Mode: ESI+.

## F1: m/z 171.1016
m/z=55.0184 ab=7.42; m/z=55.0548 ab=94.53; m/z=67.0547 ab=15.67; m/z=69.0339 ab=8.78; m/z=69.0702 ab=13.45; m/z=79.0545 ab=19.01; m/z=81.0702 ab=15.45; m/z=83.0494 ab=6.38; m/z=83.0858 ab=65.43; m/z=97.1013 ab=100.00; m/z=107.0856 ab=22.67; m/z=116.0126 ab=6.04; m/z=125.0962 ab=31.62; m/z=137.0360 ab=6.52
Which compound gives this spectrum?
Composition C9H15O3+; not identified further. Likely class: Lactones. Retention 3.9 min.
Assigned peaks: 125.0962 C8H13O+ (loss of CH2O2) | 107.0856 C8H11+ (loss of CH2O2 + H2O) | 97.1013 C7H13+ (loss of C2H2O3) | 83.0858 C6H11+ (loss of C3H4O3) | 83.0494 C5H7O+ (loss of C4H8O2) | 81.0702 C6H9+ (loss of C3H6O3) | 79.0545 C6H7+ (loss of C3H8O3) | 69.0702 C5H9+ | 69.0339 C4H5O+ | 67.0547 C5H7+ | 55.0548 C4H7+ | 55.0184 C3H3O+

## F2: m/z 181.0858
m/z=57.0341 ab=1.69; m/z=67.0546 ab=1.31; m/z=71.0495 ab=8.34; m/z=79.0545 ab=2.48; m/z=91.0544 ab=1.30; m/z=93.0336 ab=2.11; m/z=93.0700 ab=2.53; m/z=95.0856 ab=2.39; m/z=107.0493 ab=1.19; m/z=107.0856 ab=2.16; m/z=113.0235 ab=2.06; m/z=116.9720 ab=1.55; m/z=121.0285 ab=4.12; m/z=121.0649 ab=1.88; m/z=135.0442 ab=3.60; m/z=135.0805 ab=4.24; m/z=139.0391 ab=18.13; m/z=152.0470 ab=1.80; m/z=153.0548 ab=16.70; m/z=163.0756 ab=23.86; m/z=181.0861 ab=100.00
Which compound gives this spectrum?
C10H13O3+; most likely C10H12O3 as [M+H]+. No structure assigned. Retention 3.9 min.
Ranked candidates for C10H12O3 [M+H]+: 1-(2,4-Dihydroxyphenyl)-1-butanone, CCCC(=O)c1ccc(O)cc1O, p=7% | 4-hydroxy-6-[(E)-pent-1-enyl]pyran-2-one, CCCC=Cc1cc(O)cc(=O)o1, p=5% | not listed, p=88%
Assigned peaks: 181.0861 precursor | 163.0756 C10H11O2+ (loss of H2O) | 153.0548 C8H9O3+ (loss of C2H4) | 139.0391 C7H7O3+ (loss of C3H6) | 135.0805 C9H11O+ (loss of CH2O2) | 135.0442 C8H7O2+ (loss of C2H6O) | 121.0649 C8H9O+ (loss of C2H4O2) | 121.0285 C7H5O2+ (loss of C3H8O) | 113.0235 C5H5O3+ (loss of C5H8) | 107.0856 C8H11+ (loss of C2H2O3) | 107.0493 C7H7O+ (loss of C3H6O2) | 95.0856 C7H11+ (loss of C3H2O3) | 93.0700 C7H9+ (loss of C3H4O3) | 93.0336 C6H5O+ (loss of C4H8O2) | 91.0544 C7H7+ (loss of C3H6O3) | 79.0545 C6H7+ | 71.0495 C4H7O+ | 67.0546 C5H7+ | 57.0341 C3H5O+

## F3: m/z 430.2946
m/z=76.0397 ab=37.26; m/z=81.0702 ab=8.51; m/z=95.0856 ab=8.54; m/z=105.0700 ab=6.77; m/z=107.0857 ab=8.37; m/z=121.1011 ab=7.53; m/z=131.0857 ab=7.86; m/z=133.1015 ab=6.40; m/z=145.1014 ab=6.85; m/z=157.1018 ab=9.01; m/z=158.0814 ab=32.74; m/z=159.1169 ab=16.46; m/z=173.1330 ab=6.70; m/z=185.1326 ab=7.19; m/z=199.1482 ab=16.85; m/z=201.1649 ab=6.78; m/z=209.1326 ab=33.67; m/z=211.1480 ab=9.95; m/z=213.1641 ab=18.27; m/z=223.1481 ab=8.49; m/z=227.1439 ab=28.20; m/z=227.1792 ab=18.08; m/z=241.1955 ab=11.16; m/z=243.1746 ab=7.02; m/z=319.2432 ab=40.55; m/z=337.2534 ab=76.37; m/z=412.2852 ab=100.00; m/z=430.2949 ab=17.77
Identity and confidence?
Level 2: glycocholic acid | C26H43NO6 | [M+H-2H2O]+ | CC(CCC(=O)NCC(=O)O)C1CCC2C3C(O)CC4CC(O)CCC4(C)C3CC(O)C12C No standard was run, so an isomer is possible. (Lipids and lipid-like molecules / Steroids and steroid derivatives). Retention 3.9 min.
Assigned peaks: 430.2949 precursor | 412.2852 C26H38NO3+ (loss of H2O) | 337.2534 C24H33O+ (loss of C2H7NO3) | 319.2432 C24H31+ | 243.1746 C17H23O+ | 241.1955 C18H25+ | 227.1792 C17H23+ | 227.1439 C16H19O+ | 223.1481 C17H19+ | 213.1641 C16H21+ | 211.1480 C16H19+ | 209.1326 C16H17+ | 201.1649 C15H21+ | 199.1482 C15H19+ | 185.1326 C14H17+ | 173.1330 C13H17+ | 159.1169 C12H15+ | 158.0814 C7H12NO3+ (piece *C(C)CCC(=O)NCC(=O)O) | 157.1018 C12H13+ | 145.1014 C11H13+ | 133.1015 C10H13+ | 131.0857 C10H11+ | 121.1011 C9H13+ | 107.0857 C8H11+ | 105.0700 C8H9+ | 95.0856 C7H11+ | 81.0702 C6H9+ | 76.0397 C2H6NO2+

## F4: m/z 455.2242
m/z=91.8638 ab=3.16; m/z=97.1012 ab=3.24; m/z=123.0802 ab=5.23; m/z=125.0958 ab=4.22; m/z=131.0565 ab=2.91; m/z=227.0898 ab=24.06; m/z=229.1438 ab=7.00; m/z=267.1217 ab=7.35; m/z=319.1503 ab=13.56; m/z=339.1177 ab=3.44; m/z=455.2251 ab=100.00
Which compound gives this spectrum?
Unassigned. Retention 3.9 min.

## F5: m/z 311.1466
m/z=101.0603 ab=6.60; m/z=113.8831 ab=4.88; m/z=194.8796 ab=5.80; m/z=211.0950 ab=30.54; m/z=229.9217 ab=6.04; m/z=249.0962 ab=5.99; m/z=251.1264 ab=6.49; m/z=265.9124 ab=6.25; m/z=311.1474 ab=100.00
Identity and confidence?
Composition C14H24NaO6+; not identified further. Retention 4.0 min.
Assigned peaks: 311.1474 precursor | 251.1264 C12H20NaO4+ (loss of C2H4O2) | 211.0950 C9H16NaO4+ | 101.0603 C5H9O2+

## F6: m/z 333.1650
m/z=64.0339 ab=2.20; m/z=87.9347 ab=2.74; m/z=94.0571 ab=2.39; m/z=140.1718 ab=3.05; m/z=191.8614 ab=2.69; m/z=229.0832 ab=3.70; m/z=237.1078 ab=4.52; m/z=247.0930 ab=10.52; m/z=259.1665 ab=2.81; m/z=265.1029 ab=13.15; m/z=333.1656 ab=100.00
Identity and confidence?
No annotation. Retention 4.1 min.

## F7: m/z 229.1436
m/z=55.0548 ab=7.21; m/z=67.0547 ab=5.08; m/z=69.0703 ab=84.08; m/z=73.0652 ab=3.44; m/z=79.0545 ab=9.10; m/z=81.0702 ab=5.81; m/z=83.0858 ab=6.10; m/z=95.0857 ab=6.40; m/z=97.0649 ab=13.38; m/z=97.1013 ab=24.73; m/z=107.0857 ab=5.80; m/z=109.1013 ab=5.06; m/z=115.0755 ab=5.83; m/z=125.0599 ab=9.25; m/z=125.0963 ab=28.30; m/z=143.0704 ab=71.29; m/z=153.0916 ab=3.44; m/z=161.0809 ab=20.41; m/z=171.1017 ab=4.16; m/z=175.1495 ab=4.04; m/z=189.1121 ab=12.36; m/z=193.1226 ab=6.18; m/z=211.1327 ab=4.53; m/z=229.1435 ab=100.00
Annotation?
Composition C12H21O4+; not identified further. Retention 4.1 min.
Assigned peaks: 229.1435 precursor | 211.1327 C12H19O3+ (loss of H2O) | 193.1226 C12H17O2+ (loss of 2 H2O) | 189.1121 C9H17O4+ (loss of C3H4) | 171.1017 C9H15O3+ (loss of C3H6O) | 161.0809 C7H13O4+ (loss of C5H8) | 153.0916 C9H13O2+ (loss of C3H8O2) | 143.0704 C7H11O3+ (loss of C5H10O) | 125.0963 C8H13O+ | 125.0599 C7H9O2+ | 115.0755 C6H11O2+ | 109.1013 C8H13+ | 107.0857 C8H11+ | 97.1013 C7H13+ | 97.0649 C6H9O+ | 95.0857 C7H11+ | 83.0858 C6H11+ | 81.0702 C6H9+ | 79.0545 C6H7+ | 73.0652 C4H9O+ | 69.0703 C5H9+ | 67.0547 C5H7+ | 55.0548 C4H7+

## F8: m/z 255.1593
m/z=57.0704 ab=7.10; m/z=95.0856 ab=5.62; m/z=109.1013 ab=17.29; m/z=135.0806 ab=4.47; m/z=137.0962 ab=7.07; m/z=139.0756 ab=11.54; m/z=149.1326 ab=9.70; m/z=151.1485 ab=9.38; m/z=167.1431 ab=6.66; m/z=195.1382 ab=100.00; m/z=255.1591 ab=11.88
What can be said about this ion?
Composition C14H23O4+; not identified further. Retention 4.1 min.
Assigned peaks: 255.1591 precursor | 195.1382 C12H19O2+ (loss of C2H4O2) | 167.1431 C11H19O+ (loss of C3H4O3) | 151.1485 C11H19+ | 149.1326 C11H17+ | 139.0756 C8H11O2+ | 137.0962 C9H13O+ | 135.0806 C9H11O+ | 109.1013 C8H13+ | 95.0856 C7H11+ | 57.0704 C4H9+

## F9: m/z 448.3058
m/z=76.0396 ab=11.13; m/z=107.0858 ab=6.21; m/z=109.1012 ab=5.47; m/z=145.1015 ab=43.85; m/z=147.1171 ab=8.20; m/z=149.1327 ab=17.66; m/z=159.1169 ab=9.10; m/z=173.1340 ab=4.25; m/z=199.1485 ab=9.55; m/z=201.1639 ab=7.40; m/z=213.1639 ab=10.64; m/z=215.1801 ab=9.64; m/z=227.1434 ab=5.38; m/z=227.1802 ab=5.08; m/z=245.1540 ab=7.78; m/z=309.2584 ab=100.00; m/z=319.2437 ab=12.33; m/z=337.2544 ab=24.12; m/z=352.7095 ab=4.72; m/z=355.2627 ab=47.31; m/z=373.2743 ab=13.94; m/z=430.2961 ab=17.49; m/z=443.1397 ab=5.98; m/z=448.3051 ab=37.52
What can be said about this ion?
Composition C26H42NO5+; not identified further. Likely class: Steroids and steroid derivatives. Retention 4.1 min.
Assigned peaks: 448.3051 precursor | 430.2961 C26H40NO4+ (loss of H2O) | 373.2743 C24H37O3+ (loss of C2H5NO2) | 355.2627 C24H35O2+ (loss of C2H7NO3) | 337.2544 C24H33O+ | 319.2437 C24H31+ | 309.2584 C23H33+ | 245.1540 C16H21O2+ | 227.1802 C17H23+ | 227.1434 C16H19O+ | 215.1801 C16H23+ | 213.1639 C16H21+ | 201.1639 C15H21+ | 199.1485 C15H19+ | 159.1169 C12H15+ | 149.1327 C11H17+ | 147.1171 C11H15+ | 145.1015 C11H13+ | 109.1012 C8H13+ | 107.0858 C8H11+ | 76.0396 C2H6NO2+

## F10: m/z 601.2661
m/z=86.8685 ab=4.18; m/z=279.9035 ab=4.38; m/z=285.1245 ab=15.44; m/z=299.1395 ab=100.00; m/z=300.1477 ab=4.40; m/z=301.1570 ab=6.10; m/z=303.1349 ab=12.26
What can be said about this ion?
Composition C33H37N4O7+; not identified further. Retention 4.2 min.
Assigned peaks: 303.1349 C16H19N2O4+ | 299.1395 C17H19N2O3+ | 285.1245 C16H17N2O3+

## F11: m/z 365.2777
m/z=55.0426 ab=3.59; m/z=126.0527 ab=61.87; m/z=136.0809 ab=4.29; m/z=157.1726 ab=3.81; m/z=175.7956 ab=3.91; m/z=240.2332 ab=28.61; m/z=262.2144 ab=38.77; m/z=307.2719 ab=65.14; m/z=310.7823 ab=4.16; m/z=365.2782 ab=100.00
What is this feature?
[M+Na]+ of C19H38N2O3: Lauramidopropyl betaine, CCCCCCCCCCCC(=O)NCCC[N+](C)(C)CC(=O)[O-], or an isomer much like it. Likely class: Carboxylic acids and derivatives. Retention 4.2 min.
Ranked candidates for C19H38N2O3 [M+Na]+: Lauramidopropyl betaine, CCCCCCCCCCCC(=O)NCCC[N+](C)(C)CC(=O)[O-], p=94% | not listed, p=6%
Assigned peaks: 365.2782 precursor | 307.2719 C17H36N2NaO+ (loss of C2H2O2) | 262.2144 C15H29NNaO+ | 240.2332 C15H30NO+ | 126.0527 C4H9NNaO2+

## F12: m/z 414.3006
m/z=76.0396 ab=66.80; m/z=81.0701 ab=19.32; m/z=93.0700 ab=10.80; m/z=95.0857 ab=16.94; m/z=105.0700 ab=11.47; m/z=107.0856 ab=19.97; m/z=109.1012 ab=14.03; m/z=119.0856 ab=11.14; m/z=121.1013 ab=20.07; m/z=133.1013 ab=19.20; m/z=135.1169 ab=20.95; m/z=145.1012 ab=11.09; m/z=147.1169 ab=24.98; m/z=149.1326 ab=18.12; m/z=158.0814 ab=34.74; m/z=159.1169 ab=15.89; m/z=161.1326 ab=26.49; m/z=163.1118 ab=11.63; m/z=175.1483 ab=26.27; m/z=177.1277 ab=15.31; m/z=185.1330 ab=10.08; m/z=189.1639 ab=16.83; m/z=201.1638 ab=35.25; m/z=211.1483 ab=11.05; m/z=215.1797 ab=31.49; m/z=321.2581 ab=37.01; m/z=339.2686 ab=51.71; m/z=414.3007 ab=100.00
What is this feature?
Composition C26H40NO3+; not identified further. Likely class: Steroids and steroid derivatives. Retention 4.3 min.
Assigned peaks: 414.3007 precursor | 339.2686 C24H35O+ (loss of C2H5NO2) | 321.2581 C24H33+ (loss of C2H7NO3) | 215.1797 C16H23+ | 211.1483 C16H19+ | 201.1638 C15H21+ | 189.1639 C14H21+ | 185.1330 C14H17+ | 177.1277 C12H17O+ | 175.1483 C13H19+ | 163.1118 C11H15O+ | 161.1326 C12H17+ | 159.1169 C12H15+ | 158.0814 C7H12NO3+ | 149.1326 C11H17+ | 147.1169 C11H15+ | 145.1012 C11H13+ | 135.1169 C10H15+ | 133.1013 C10H13+ | 121.1013 C9H13+ | 119.0856 C9H11+ | 109.1012 C8H13+ | 107.0856 C8H11+ | 105.0700 C8H9+ | 95.0857 C7H11+ | 93.0700 C7H9+ | 81.0701 C6H9+ | 76.0396 C2H6NO2+

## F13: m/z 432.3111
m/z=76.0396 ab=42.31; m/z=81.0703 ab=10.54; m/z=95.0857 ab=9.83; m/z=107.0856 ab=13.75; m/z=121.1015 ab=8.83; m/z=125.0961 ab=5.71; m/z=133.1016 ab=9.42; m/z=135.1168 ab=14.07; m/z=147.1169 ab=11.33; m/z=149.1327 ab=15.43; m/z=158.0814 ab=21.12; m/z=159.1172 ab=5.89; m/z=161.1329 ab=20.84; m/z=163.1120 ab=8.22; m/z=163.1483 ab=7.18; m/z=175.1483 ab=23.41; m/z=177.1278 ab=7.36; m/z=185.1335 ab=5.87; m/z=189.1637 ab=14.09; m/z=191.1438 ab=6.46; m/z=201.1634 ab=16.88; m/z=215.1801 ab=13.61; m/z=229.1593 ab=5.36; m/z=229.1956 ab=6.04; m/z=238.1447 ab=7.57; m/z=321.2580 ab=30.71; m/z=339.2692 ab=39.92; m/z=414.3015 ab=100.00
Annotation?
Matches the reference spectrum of Glycoursodeoxycholic acid. Formula C26H43NO5, ion [M+H-H2O]+, structure CC(CCC(=O)NCC(=O)O)C1CCC2C3C(O)CC4CC(O)CCC4(C)C3CCC12C. A positional isomer or stereoisomer could give the same spectrum. Retention 4.3 min.
Assigned peaks: 414.3015 C26H40NO3+ (loss of H2O) | 339.2692 C24H35O+ (loss of C2H7NO3) | 321.2580 C24H33+ | 238.1447 C13H20NO3+ | 229.1956 C17H25+ | 229.1593 C16H21O+ | 215.1801 C16H23+ | 201.1634 C15H21+ | 191.1438 C13H19O+ | 189.1637 C14H21+ | 185.1335 C14H17+ | 177.1278 C12H17O+ | 175.1483 C13H19+ | 163.1483 C12H19+ | 163.1120 C11H15O+ | 161.1329 C12H17+ | 159.1172 C12H15+ | 158.0814 C7H12NO3+ (piece *C(C)CCC(=O)NCC(=O)O) | 149.1327 C11H17+ | 147.1169 C11H15+ | 135.1168 C10H15+ | 133.1016 C10H13+ | 121.1015 C9H13+ | 107.0856 C8H11+ | 95.0857 C7H11+ | 81.0703 C6H9+ | 76.0396 C2H6NO2+

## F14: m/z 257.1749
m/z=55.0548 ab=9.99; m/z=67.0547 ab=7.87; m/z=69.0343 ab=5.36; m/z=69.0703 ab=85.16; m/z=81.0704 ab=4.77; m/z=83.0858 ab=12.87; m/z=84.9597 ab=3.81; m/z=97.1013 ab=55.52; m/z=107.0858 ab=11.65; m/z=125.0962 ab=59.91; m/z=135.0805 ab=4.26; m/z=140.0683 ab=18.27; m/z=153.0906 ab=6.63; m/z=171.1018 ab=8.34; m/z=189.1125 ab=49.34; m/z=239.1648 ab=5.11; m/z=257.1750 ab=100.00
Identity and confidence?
C14H25O4+; most likely C14H24O4 as [M+H]+. No structure assigned. Retention 4.4 min.
Ranked candidates for C14H24O4 [M+H]+: 1,7-dioxacyclohexadecane-8,16-dione, O=C1CCCCCCCC(=O)OCCCCCO1, p=30% | 3,3-dimethyl-1,5-dioxacyclotetradecane-6,14-dione, CC1(C)COC(=O)CCCCCCCC(=O)OC1, p=24% | not listed, p=46%
Assigned peaks: 257.1750 precursor | 239.1648 C14H23O3+ (loss of H2O) | 189.1125 C9H17O4+ (loss of C5H8) | 171.1018 C9H15O3+ (loss of C5H10O) | 153.0906 C9H13O2+ | 135.0805 C9H11O+ | 125.0962 C8H13O+ | 107.0858 C8H11+ | 97.1013 C7H13+ | 83.0858 C6H11+ | 81.0704 C6H9+ | 69.0703 C5H9+ | 69.0343 C4H5O+ | 67.0547 C5H7+ | 55.0548 C4H7+

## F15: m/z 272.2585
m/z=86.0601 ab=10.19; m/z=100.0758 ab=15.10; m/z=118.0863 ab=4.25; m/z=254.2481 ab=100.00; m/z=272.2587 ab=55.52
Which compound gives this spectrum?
C16H34NO2+; most likely C16H33NO2 as [M+H]+. No structure assigned. Retention 4.4 min.
Ranked candidates for C16H33NO2 [M+H]+: CCCCCCCCCCCCN1CCOC(O)C1 (in silico), p=11% | not listed, p=89%
Assigned peaks: 272.2587 precursor | 254.2481 C16H32NO+ (loss of H2O) | 118.0863 C5H12NO2+ | 100.0758 C5H10NO+ | 86.0601 C4H8NO+

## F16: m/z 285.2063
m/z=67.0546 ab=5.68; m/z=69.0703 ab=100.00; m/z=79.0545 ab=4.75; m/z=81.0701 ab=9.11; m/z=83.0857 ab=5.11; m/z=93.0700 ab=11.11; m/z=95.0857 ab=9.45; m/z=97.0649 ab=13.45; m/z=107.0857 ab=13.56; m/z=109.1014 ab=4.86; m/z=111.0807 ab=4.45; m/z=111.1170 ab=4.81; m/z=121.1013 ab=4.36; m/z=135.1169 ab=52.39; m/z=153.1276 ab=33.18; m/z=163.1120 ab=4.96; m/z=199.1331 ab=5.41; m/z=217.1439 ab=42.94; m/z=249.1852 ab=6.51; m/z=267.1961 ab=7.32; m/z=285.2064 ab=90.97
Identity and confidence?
C16H29O4+; most likely C16H28O4 as [M+H]+. No structure assigned. Retention 4.4 min.
Ranked candidates for C16H28O4 [M+H]+: 3,3-dimethyl-1,5-dioxacyclohexadecane-6,16-dione, CC1(C)COC(=O)CCCCCCCCCC(=O)OC1, p=24% | 1,7-dioxacyclooctadecane-8,18-dione, O=C1CCCCCCCCCC(=O)OCCCCCO1, p=22% | not listed, p=54%
Assigned peaks: 285.2064 precursor | 267.1961 C16H27O3+ (loss of H2O) | 249.1852 C16H25O2+ (loss of 2 H2O) | 217.1439 C11H21O4+ (loss of C5H8) | 199.1331 C11H19O3+ (loss of C5H10O) | 153.1276 C10H17O+ | 135.1169 C10H15+ | 121.1013 C9H13+ | 111.1170 C8H15+ | 111.0807 C7H11O+ | 109.1014 C8H13+ | 107.0857 C8H11+ | 97.0649 C6H9O+ | 95.0857 C7H11+ | 93.0700 C7H9+ | 83.0857 C6H11+ | 81.0701 C6H9+ | 79.0545 C6H7+ | 69.0703 C5H9+ | 67.0546 C5H7+

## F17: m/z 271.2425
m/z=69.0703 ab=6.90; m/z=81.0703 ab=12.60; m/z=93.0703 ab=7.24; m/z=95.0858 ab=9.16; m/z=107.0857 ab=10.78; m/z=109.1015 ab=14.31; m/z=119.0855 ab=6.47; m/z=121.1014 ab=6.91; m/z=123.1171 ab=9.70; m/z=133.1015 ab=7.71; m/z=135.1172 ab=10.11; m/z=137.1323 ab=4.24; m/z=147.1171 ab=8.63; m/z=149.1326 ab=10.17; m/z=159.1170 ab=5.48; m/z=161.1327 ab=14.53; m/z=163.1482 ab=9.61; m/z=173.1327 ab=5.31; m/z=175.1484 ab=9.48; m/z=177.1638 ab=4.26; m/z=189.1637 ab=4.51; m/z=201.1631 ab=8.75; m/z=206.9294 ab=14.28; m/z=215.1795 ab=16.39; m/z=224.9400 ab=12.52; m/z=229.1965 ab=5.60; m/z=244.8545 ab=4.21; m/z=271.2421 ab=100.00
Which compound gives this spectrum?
Composition C20H31+; not identified further. Retention 4.5 min.
Assigned peaks: 271.2421 precursor | 229.1965 C17H25+ (loss of C3H6) | 215.1795 C16H23+ (loss of C4H8) | 201.1631 C15H21+ (loss of C5H10) | 189.1637 C14H21+ (loss of C6H10) | 177.1638 C13H21+ (loss of C7H10) | 175.1484 C13H19+ (loss of C7H12) | 173.1327 C13H17+ (loss of C7H14) | 163.1482 C12H19+ | 161.1327 C12H17+ | 159.1170 C12H15+ | 149.1326 C11H17+ | 147.1171 C11H15+ | 137.1323 C10H17+ | 135.1172 C10H15+ | 133.1015 C10H13+ | 123.1171 C9H15+ | 121.1014 C9H13+ | 119.0855 C9H11+ | 109.1015 C8H13+ | 107.0857 C8H11+ | 95.0858 C7H11+ | 93.0703 C7H9+ | 81.0703 C6H9+ | 69.0703 C5H9+

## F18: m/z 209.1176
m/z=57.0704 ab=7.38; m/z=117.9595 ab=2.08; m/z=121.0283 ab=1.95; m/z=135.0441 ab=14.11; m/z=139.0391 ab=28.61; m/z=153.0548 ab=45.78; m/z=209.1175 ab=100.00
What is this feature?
Composition C12H17O3+; not identified further. Retention 4.5 min.
Assigned peaks: 209.1175 precursor | 153.0548 C8H9O3+ (loss of C4H8) | 139.0391 C7H7O3+ (loss of C5H10) | 135.0441 C8H7O2+ (loss of C4H10O) | 121.0283 C7H5O2+ (loss of C5H12O) | 57.0704 C4H9+

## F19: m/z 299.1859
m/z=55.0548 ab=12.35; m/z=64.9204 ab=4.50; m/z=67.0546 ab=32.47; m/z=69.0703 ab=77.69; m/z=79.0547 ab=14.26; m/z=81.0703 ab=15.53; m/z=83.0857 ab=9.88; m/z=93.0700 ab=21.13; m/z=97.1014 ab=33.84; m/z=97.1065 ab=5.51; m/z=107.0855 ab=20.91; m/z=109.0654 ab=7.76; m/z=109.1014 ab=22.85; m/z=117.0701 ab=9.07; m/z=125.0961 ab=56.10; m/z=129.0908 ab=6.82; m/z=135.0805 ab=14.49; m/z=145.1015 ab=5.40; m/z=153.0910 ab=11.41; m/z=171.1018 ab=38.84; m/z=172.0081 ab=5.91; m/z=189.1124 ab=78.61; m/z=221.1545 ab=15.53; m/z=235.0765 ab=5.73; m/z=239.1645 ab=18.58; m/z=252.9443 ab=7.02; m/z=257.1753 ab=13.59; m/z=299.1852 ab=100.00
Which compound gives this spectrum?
Composition C16H27O5+; not identified further. Retention 4.5 min.
Assigned peaks: 299.1852 precursor | 257.1753 C14H25O4+ (loss of C2H2O) | 239.1645 C14H23O3+ (loss of C2H4O2) | 221.1545 C14H21O2+ (loss of C2H6O3) | 189.1124 C9H17O4+ | 171.1018 C9H15O3+ | 153.0910 C9H13O2+ | 145.1015 C11H13+ | 135.0805 C9H11O+ | 129.0908 C7H13O2+ | 125.0961 C8H13O+ | 117.0701 C9H9+ | 109.1014 C8H13+ | 109.0654 C7H9O+ | 107.0855 C8H11+ | 97.1014 C7H13+ | 93.0700 C7H9+ | 83.0857 C6H11+ | 81.0703 C6H9+ | 79.0547 C6H7+ | 69.0703 C5H9+ | 67.0546 C5H7+ | 55.0548 C4H7+

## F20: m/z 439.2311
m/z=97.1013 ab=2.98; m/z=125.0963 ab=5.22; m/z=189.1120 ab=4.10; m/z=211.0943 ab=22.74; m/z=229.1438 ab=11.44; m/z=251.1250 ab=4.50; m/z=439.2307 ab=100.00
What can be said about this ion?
C21H36NaO8+; most likely C21H36O8 as [M+Na]+. No structure assigned. Retention 4.5 min.
Ranked candidates for C21H36O8 [M+Na]+: 9-[2-(8-carboxyoctanoyloxy)propoxy]-9-oxononanoic acid, CC(COC(=O)CCCCCCCC(=O)O)OC(=O)CCCCCCCC(=O)O, p=50% | O=C(O)CCCCCCCC(=O)OCCCOC(=O)CCCCCCCC(=O)O (in silico), p=3% | not listed, p=47%
Assigned peaks: 439.2307 precursor | 251.1250 C12H20NaO4+ | 229.1438 C12H21O4+ | 211.0943 C9H16NaO4+ | 189.1120 C9H17O4+ | 125.0963 C8H13O+ | 97.1013 C7H13+

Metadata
Species: Homo sapiens
Acquired on: Q Exactive
Run details: material: blood serum; clinical group: rheumatoid arthritis; treatment: Rox diet; time: 14 days after diet start
Study: Pilot Data - Human Rheumatoid arthritis
